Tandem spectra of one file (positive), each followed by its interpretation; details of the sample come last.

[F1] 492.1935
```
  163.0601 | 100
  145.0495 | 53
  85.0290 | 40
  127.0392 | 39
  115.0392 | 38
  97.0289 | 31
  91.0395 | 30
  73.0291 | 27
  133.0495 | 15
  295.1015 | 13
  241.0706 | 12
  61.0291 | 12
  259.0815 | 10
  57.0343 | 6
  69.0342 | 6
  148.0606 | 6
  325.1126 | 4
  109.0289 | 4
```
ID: Ion C17H34NO15+, likely [M+NH4]+ of C17H30O15; structure open. Class: Organooxygen compounds. (p = 0.97). RT 1.8 min.
Fragment ions: 57.0343: C3H5O+; 61.0291: C2H5O2+; 69.0342: C4H5O+; 73.0291: C3H5O2+; 85.0290: C4H5O2+; 91.0395: C3H7O3+; 97.0289: C5H5O2+; 109.0289: C6H5O2+; 115.0392: C5H7O3+; 127.0392: C6H7O3+; 133.0495: C5H9O4+; 145.0495: C6H9O4+; 163.0601: C6H11O5+; 241.0706: C11H13O6+; 259.0815: C11H15O7+; 295.1015: C11H19O9+; 325.1126: C12H21O10+
Ranked candidates for C17H30O15 [M+NH4]+: OCC1OC(O)C(OC2OC(COC3OCC(O)C(O)C3O)C(O)C(O)C2O)C(O)C1O (8%); OCC1OC(OC2C(COC3OCC(O)C(O)C3O)OC(O)C(O)C2O)C(O)C(O)C1O (4%); something else (88%)

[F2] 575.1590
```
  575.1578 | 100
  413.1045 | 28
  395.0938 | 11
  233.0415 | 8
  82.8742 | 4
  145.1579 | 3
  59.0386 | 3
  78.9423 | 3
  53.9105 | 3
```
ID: The ion is C22H32NaO16+. (p = 0.91). RT 1.9 min.
Fragment ions: 145.1579: C9H21O+; 233.0415: C10H10NaO5+; 395.0938: C16H20NaO10+; 413.1045: C16H22NaO11+; 575.1578: C22H32NaO16+ precursor
Ranked candidates for C22H32O16 [M+Na]+: O=C(OC1OC(CO)C(O)C(O)C1O)C1=COC(OC2OC(CO)C(O)C(O)C2O)C2C(C(=O)O)CCC12 (11%); something else (89%)

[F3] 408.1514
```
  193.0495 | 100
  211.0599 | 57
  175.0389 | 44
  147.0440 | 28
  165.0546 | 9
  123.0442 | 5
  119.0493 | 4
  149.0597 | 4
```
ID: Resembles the [M+NH4]+ spectrum of Theviridoside (COC(=O)C1=COC(OC2OC(CO)C(O)C(O)C2O)C2C(CO)=CCC12O, m/z 422.1657); the precursor differs by -CH2. Likely C16H22O11, observed as [M+NH4]+. Likely change: one CH2 fewer (demethylated form or lower homolog). The link is tentative. RT 1.9 min.
Fragment ions: 119.0493: C8H7O+; 147.0440: C9H7O2+; 165.0546: C9H9O3+; 175.0389: C10H7O3+; 193.0495: C10H9O4+; 211.0599: C10H11O5+

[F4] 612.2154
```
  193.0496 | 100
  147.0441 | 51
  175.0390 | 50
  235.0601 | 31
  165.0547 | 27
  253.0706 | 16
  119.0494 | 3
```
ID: Ion C24H38NO17+, likely [M+NH4]+ of C24H34O17; structure open. Class: Prenol lipids. (p = 0.95). RT 2.0 min.
Fragment ions: 147.0441: C9H7O2+; 165.0547: C9H9O3+; 175.0390: C10H7O3+; 193.0496: C10H9O4+; 235.0601: C12H11O5+; 253.0706: C12H13O6+

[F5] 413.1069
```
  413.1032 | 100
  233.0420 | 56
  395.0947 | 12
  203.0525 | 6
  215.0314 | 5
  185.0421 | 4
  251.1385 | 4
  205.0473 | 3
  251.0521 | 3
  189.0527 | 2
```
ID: Level 3: related to the [M+Na]+ ion of Geniposidic acid, O=C(O)C1=COC(OC2OC(CO)C(O)C(O)C2O)C2C(CO)=CCC12, with +O (+15.9949 Da). Likely C16H22O11, observed as [M+Na]+. Most simply an extra oxygen (hydroxylated or oxidized form), position undetermined. The formula is firmer than the structure. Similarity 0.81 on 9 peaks. Co-elutes with F2, which gives this ion as a fragment: possibly formed in the source. RT 2.0 min.
Fragment ions: 185.0421: C6H10NaO5+; 189.0527: C9H10NaO3+; 203.0525: C6H12NaO6+; 205.0473: C9H10NaO4+; 215.0314: C10H8NaO4+; 233.0420: C10H10NaO5+; 251.0521: C10H12NaO6+; 395.0947: C16H20NaO10+; 413.1032: C16H22NaO11+ precursor

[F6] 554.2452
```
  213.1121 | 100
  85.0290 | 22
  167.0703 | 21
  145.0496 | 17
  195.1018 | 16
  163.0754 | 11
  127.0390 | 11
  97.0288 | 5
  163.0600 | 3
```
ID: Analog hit: Orcinol gentiobioside | Cc1cc(O)cc(OC2OC(COC3OC(CO)C(O)C(O)C3O)C(O)C(O)C2O)c1 | [M+NH4]+ | delta +88.0524 | +C4H8O2. Likely C23H36O14, observed as [M+NH4]+. Treat the relationship as a lead only. RT 2.0 min.
Fragment ions: 85.0290: C4H5O2+; 97.0288: C5H5O2+; 127.0390: C6H7O3+; 145.0496: C6H9O4+; 163.0600: C6H11O5+; 167.0703: C9H11O3+; 195.1018: C11H15O3+; 213.1121: C11H17O4+

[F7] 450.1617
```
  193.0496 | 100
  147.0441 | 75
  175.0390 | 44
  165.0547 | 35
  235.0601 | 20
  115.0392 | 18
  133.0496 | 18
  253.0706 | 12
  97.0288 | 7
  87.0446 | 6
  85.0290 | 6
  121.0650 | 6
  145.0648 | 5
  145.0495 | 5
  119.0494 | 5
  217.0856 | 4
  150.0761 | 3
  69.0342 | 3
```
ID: Level 3: C18H24O12 | [M+NH4]+ | Asperulosidic acid or isomer | CC(=O)OCC1=CC(O)C2C(C(=O)O)=COC(OC3OC(CO)C(O)C(O)C3O)C12. Class: Lipids and lipid-like molecules / Prenol lipids. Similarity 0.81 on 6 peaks. RT 2.0 min.
Fragment ions: 147.0441: C9H7O2+; 165.0547: C9H9O3+; 175.0390: C10H7O3+; 193.0496: C10H9O4+; 235.0601: C12H11O5+; 253.0706: C12H13O6+

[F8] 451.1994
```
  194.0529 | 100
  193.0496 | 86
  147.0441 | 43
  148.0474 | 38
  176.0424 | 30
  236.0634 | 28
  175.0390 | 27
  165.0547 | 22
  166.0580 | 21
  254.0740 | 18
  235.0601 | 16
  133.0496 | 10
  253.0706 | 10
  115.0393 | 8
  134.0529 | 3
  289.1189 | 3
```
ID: No annotation. RT 2.1 min.

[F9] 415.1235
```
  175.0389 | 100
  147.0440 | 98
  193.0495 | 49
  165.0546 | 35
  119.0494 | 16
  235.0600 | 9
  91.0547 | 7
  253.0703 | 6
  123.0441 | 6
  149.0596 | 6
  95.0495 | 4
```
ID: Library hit: Asperulosidic acid; C18H24O12; [M+H-H2O]+; C1(OC2OC=C(C(=O)O)C3C(O)C=C(COC(C)=O)C23)OC(CO)C(O)C(O)C1O. No standard was run, so an isomer is possible. RT 2.1 min.
Fragment ions: 91.0547: C7H7+; 95.0495: C6H7O+; 119.0494: C8H7O+; 123.0441: C7H7O2+; 147.0440: C9H7O2+; 149.0596: C9H9O2+; 165.0546: C9H9O3+; 175.0389: C10H7O3+; 193.0495: C10H9O4+; 235.0600: C12H11O5+; 253.0703: C12H13O6+

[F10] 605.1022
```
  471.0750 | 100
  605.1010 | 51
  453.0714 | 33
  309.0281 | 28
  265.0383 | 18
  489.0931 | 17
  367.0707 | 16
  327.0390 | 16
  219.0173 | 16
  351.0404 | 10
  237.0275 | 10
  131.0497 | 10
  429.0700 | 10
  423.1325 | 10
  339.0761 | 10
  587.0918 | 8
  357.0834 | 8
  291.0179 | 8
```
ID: No annotation. RT 2.1 min.

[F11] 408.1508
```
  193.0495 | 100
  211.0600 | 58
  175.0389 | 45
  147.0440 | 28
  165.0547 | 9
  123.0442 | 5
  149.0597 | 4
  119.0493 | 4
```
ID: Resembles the [M+NH4]+ spectrum of Theviridoside (COC(=O)C1=COC(OC2OC(CO)C(O)C(O)C2O)C2C(CO)=CCC12O, m/z 422.1657); the precursor differs by -CH2. Likely C16H22O11, observed as [M+NH4]+. Probably one CH2 fewer (demethylated form or lower homolog); the site is not known. Treat the relationship as a lead only. RT 2.3 min.
Fragment ions: 119.0493: C8H7O+; 147.0440: C9H7O2+; 165.0547: C9H9O3+; 175.0389: C10H7O3+; 193.0495: C10H9O4+; 211.0600: C10H11O5+

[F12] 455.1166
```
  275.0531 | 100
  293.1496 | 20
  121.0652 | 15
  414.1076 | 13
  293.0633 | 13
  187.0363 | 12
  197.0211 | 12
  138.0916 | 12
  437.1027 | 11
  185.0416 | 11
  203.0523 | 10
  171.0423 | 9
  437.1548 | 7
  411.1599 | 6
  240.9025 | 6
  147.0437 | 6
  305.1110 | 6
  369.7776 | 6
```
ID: Level 3: C18H24O12 | [M+Na]+ | Asperulosidic acid or isomer | CC(=O)OCC1=CC(O)C2C(C(=O)O)=COC(OC3OC(CO)C(O)C(O)C3O)C12. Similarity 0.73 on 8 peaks. RT 2.3 min.
Fragment ions: 147.0437: C9H7O2+; 185.0416: C6H10NaO5+; 187.0363: C9H8NaO3+; 197.0211: C10H6NaO3+; 203.0523: C6H12NaO6+; 275.0531: C12H12NaO6+; 293.0633: C12H14NaO7+

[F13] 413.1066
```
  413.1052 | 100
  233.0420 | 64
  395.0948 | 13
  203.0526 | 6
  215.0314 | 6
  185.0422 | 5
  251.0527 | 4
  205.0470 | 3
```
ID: Level 3: related to the [M+Na]+ ion of Geniposidic acid, O=C(O)C1=COC(OC2OC(CO)C(O)C(O)C2O)C2C(CO)=CCC12, with +O (+15.9949 Da). Likely C16H22O11, observed as [M+Na]+. Reads as an extra oxygen (hydroxylated or oxidized form). The scaffold is a hypothesis. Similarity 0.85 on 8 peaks. RT 2.3 min.
Fragment ions: 185.0422: C6H10NaO5+; 203.0526: C6H12NaO6+; 205.0470: C9H10NaO4+; 215.0314: C10H8NaO4+; 233.0420: C10H10NaO5+; 251.0527: C10H12NaO6+; 395.0948: C16H20NaO10+; 413.1052: C16H22NaO11+ precursor

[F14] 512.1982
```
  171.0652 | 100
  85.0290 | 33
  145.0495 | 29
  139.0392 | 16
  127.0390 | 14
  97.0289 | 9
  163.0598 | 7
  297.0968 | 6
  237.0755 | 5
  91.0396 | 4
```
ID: Ion C20H34NO14+, likely [M+NH4]+ of C20H30O14; structure open. Class: Organooxygen compounds. (p = 0.98). RT 2.4 min.
Fragment ions: 85.0290: C4H5O2+; 97.0289: C5H5O2+; 127.0390: C6H7O3+; 139.0392: C7H7O3+; 145.0495: C6H9O4+; 163.0598: C6H11O5+; 171.0652: C8H11O4+; 237.0755: C12H13O5+

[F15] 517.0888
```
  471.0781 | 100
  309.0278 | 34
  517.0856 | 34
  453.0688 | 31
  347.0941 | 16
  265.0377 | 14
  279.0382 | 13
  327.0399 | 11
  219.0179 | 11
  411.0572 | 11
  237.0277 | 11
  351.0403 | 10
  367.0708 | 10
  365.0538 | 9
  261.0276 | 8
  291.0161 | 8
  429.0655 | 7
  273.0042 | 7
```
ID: No confident match or formula. RT 2.4 min.

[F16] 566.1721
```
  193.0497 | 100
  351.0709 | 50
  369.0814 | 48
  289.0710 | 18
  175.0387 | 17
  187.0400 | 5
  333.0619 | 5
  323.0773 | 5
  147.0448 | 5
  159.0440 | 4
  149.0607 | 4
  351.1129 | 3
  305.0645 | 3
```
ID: Ion C22H32NO16+, likely [M+NH4]+ of C22H28O16; structure open. (p = 0.98). RT 2.4 min.
Fragment ions: 147.0448: C9H7O2+; 175.0387: C10H7O3+; 187.0400: C11H7O3+; 193.0497: C10H9O4+; 289.0710: C15H13O6+; 323.0773: C15H15O8+; 369.0814: C16H17O10+

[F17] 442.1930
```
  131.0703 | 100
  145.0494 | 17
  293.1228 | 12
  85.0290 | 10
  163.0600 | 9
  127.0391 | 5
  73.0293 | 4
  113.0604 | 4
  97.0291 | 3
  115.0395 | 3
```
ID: Ion C17H32NO12+, likely [M+NH4]+ of C17H28O12; structure open. (p = 0.99). RT 2.6 min.
Fragment ions: 73.0293: C3H5O2+; 85.0290: C4H5O2+; 113.0604: C6H9O2+; 127.0391: C6H7O3+; 131.0703: C6H11O3+; 145.0494: C6H9O4+; 163.0600: C6H11O5+; 293.1228: C12H21O8+

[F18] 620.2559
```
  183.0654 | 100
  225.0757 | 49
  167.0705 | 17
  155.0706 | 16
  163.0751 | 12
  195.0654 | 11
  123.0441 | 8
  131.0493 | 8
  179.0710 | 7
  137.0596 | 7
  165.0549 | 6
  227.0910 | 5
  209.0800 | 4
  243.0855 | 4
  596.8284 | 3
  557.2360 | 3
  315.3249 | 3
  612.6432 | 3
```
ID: Ion C27H42NO15+, likely [M+NH4]+ of C27H38O15; structure open. (p = 0.97). RT 2.7 min.
Fragment ions: 123.0441: C7H7O2+; 131.0493: C9H7O+; 137.0596: C8H9O2+; 155.0706: C8H11O3+; 163.0751: C10H11O2+; 165.0549: C9H9O3+; 167.0705: C9H11O3+; 179.0710: C10H11O3+; 183.0654: C9H11O4+; 195.0654: C10H11O4+; 209.0800: C11H13O4+; 225.0757: C11H13O5+; 227.0910: C11H15O5+
Ranked candidates for C27H38O15 [M+NH4]+: COc1cc(C(O)C(CO)Oc2c(OC)cc(C(O)C(O)CO)cc2OC)ccc1OC1OC(CO)C(O)C(O)C1O (in silico) (9%); COc1cc(C(OC2OC(CO)C(O)C(O)C2O)C(CO)Oc2c(OC)cc(C(O)C(O)CO)cc2OC)ccc1O (in silico) (5%); something else (86%)

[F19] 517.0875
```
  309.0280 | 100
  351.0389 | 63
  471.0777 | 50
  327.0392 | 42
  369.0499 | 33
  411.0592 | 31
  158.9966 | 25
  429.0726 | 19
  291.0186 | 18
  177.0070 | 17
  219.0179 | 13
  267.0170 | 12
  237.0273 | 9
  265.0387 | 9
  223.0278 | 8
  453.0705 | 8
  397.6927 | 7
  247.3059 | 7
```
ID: No confident match or formula. RT 2.8 min.

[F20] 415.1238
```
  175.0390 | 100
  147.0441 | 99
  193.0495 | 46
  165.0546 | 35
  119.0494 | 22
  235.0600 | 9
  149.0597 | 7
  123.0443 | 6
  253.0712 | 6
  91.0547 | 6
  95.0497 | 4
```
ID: Level 2: Asperulosidic acid | C18H24O12 | [M+H-H2O]+ | CC(=O)OCC1=CC(O)C2C(C(=O)O)=COC(OC3OC(CO)C(O)C(O)C3O)C12 A positional isomer or stereoisomer could give the same spectrum. Compound class: Lipids and lipid-like molecules / Prenol lipids. RT 2.8 min.
Fragment ions: 91.0547: C7H7+; 95.0497: C6H7O+; 119.0494: C8H7O+; 123.0443: C7H7O2+; 147.0441: C9H7O2+; 149.0597: C9H9O2+; 165.0546: C9H9O3+; 175.0390: C10H7O3+; 193.0495: C10H9O4+; 235.0600: C12H11O5+; 253.0712: C12H13O6+

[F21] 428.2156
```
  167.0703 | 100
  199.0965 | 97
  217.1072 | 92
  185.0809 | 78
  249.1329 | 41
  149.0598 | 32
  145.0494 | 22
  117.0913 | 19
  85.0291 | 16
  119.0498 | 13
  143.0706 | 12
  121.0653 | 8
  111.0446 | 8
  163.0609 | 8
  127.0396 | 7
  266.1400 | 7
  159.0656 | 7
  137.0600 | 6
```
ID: Ion C17H34NO11+, likely [M+NH4]+ of C17H30O11; structure open. Class: Organooxygen compounds. (p = 0.94). RT 3.1 min.
Fragment ions: 85.0291: C4H5O2+; 111.0446: C6H7O2+; 117.0913: C6H13O2+; 119.0498: C8H7O+; 121.0653: C8H9O+; 127.0396: C6H7O3+; 137.0600: C8H9O2+; 143.0706: C7H11O3+; 145.0494: C6H9O4+; 149.0598: C9H9O2+; 159.0656: C7H11O4+; 163.0609: C6H11O5+; 167.0703: C9H11O3+; 185.0809: C9H13O4+; 199.0965: C10H15O4+; 217.1072: C10H17O5+; 249.1329: C11H21O6+; 266.1400: C14H20NO4+

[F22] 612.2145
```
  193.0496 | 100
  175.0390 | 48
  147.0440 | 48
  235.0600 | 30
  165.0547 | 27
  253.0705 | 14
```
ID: The ion is C24H38NO17+. Class: Prenol lipids. (p = 0.95). RT 3.1 min.
Fragment ions: 147.0440: C9H7O2+; 165.0547: C9H9O3+; 175.0390: C10H7O3+; 193.0496: C10H9O4+; 235.0600: C12H11O5+; 253.0705: C12H13O6+

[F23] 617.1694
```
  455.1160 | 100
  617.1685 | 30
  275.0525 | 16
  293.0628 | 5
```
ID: Ion C24H34NaO17+, likely [M+Na]+ of C24H34O17; structure open. (p = 0.99). RT 3.1 min.
Fragment ions: 275.0525: C12H12NaO6+; 293.0628: C12H14NaO7+; 455.1160: C18H24NaO12+; 617.1685: C24H34NaO17+ precursor
Ranked candidates for C24H34O17 [M+Na]+: CC(=O)OCC1(O)C=CC2C(C(=O)OC3OC(CO)C(O)C(O)C3O)=COC(OC3OC(CO)C(O)C(O)C3O)C21 (in silico) (12%); CC(=O)OCC1=CC(O)C2C(C(=O)OC3OC(CO)C(O)C(O)C3O)=COC(OC3OC(CO)C(O)C(O)C3O)C12 (in silico) (4%); something else (84%)

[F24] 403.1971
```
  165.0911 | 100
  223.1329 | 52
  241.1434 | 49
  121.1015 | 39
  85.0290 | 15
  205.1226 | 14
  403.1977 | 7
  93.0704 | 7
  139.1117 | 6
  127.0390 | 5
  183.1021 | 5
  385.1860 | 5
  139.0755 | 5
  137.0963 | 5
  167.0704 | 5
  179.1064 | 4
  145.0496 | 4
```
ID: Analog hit: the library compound | CC(=O)CCC1=C(C)C(OC2OC(CO)C(O)C(O)C2O)C(O)CC1(C)C | [M+H-H2O]+ | delta +31.9898 | +O2. That gives C19H31O9+. The scaffold is a hypothesis. RT 3.2 min.
Fragment ions: 85.0290: C4H5O2+; 93.0704: C7H9+; 121.1015: C9H13+; 127.0390: C6H7O3+; 139.0755: C8H11O2+; 139.1117: C9H15O+; 145.0496: C6H9O4+; 165.0911: C10H13O2+; 167.0704: C9H11O3+; 179.1064: C11H15O2+; 183.1021: C10H15O3+; 205.1226: C13H17O2+; 223.1329: C13H19O3+; 241.1434: C13H21O4+; 403.1977: C19H31O9+ precursor

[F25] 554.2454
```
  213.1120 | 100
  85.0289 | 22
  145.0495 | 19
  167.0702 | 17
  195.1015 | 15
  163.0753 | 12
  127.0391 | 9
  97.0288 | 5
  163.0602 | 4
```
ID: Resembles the [M+NH4]+ spectrum of Orcinol gentiobioside (Cc1cc(O)cc(OC2OC(COC3OC(CO)C(O)C(O)C3O)C(O)C(O)C2O)c1, m/z 466.1919); the precursor differs by +C4H8O2. So [M+NH4]+ of C23H36O14. The link is tentative. RT 3.3 min.
Fragment ions: 85.0289: C4H5O2+; 97.0288: C5H5O2+; 127.0391: C6H7O3+; 145.0495: C6H9O4+; 163.0602: C6H11O5+; 167.0702: C9H11O3+; 195.1015: C11H15O3+; 213.1120: C11H17O4+

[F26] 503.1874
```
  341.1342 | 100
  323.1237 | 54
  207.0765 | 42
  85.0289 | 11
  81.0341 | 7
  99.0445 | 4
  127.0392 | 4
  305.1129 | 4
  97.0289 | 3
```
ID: Ion C21H31N2O12+, likely [M+H]+ of C21H30N2O12; structure open. (p = 0.94). RT 3.3 min.
Fragment ions: 81.0341: C5H5O+; 85.0289: C4H5O2+; 99.0445: C5H7O2+; 127.0392: C6H7O3+; 207.0765: C10H11N2O3+; 323.1237: C15H19N2O6+; 341.1342: C15H21N2O7+

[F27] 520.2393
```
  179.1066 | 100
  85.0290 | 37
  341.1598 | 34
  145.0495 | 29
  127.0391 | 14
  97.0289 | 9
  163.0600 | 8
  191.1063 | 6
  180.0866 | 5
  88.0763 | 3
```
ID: Level 3: related to the [M+NH4]+ ion of Orcinol gentiobioside, Cc1cc(O)cc(OC2OC(COC3OC(CO)C(O)C(O)C3O)C(O)C(O)C2O)c1, with +C4H6 (+54.0470 Da). Formula C23H34O12, [M+NH4]+. Treat the relationship as a lead only. RT 3.3 min.
Fragment ions: 85.0290: C4H5O2+; 97.0289: C5H5O2+; 127.0391: C6H7O3+; 145.0495: C6H9O4+; 163.0600: C6H11O5+; 179.1066: C11H15O2+; 341.1598: C17H25O7+

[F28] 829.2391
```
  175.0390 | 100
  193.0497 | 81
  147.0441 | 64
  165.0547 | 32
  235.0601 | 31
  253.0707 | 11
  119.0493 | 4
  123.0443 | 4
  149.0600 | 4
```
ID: The ion is C36H45O22+. (p = 0.97). RT 3.4 min.
Fragment ions: 119.0493: C8H7O+; 123.0443: C7H7O2+; 147.0441: C9H7O2+; 165.0547: C9H9O3+; 175.0390: C10H7O3+; 193.0497: C10H9O4+; 235.0601: C12H11O5+; 253.0707: C12H13O6+
Ranked candidates: asperuloside, CC(=O)OCC1=CC2OC(=O)C3=COC(OC4OC(CO)C(O)C(O)C4O)C1C32 as [2M+H]+ (30%); CC(=O)OCC1=CC(O)C2C(C(=O)OC3C(OC4OC=C5C(=O)OC6C=C(COC(C)=O)C4C56)OC(CO)C(O)C3O)=COC(OC3OC(CO)C(O)C(O)C3O)C12 as [M+H]+ (19%); CC(=O)OCC1=CC(O)C2C(C(=O)OCC3OC(OC4OC=C5C(=O)OC6C=C(COC(C)=O)C4C56)C(O)C(O)C3O)=COC(OC3OC(CO)C(O)C(O)C3O)C12 as [M+H]+ (6%); CC(=O)OCC1=CC2OC(=O)C3=COC(OCC4OC(O)C(O)C(O)C4O)C1C32 as [2M+H]+ (3%); something else (42%)

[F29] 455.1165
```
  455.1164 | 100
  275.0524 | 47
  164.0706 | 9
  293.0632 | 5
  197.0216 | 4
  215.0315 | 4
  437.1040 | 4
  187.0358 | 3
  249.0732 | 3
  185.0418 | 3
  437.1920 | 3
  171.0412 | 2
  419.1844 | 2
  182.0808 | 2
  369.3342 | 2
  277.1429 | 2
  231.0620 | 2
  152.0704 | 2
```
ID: Level 3: C18H24O12 | [M+Na]+ | Asperulosidic acid or isomer | CC(=O)OCC1=CC(O)C2C(C(=O)O)=COC(OC3OC(CO)C(O)C(O)C3O)C12. Class: Lipids and lipid-like molecules / Prenol lipids. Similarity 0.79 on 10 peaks. RT 3.4 min.
Fragment ions: 171.0412: C9H8NaO2+; 185.0418: C6H10NaO5+; 187.0358: C9H8NaO3+; 197.0216: C10H6NaO3+; 215.0315: C10H8NaO4+; 231.0620: C11H12NaO4+; 249.0732: C11H14NaO5+; 275.0524: C12H12NaO6+; 293.0632: C12H14NaO7+; 455.1164: C18H24NaO12+ precursor

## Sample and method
Species: Hydnophytum simplex
Acquired on: Orbitrap Fusion
Study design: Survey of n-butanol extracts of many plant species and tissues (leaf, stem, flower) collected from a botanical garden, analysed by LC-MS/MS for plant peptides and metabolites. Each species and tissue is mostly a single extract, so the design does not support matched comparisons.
Setting: botanical garden, adult live plants
Material: leaf
Project: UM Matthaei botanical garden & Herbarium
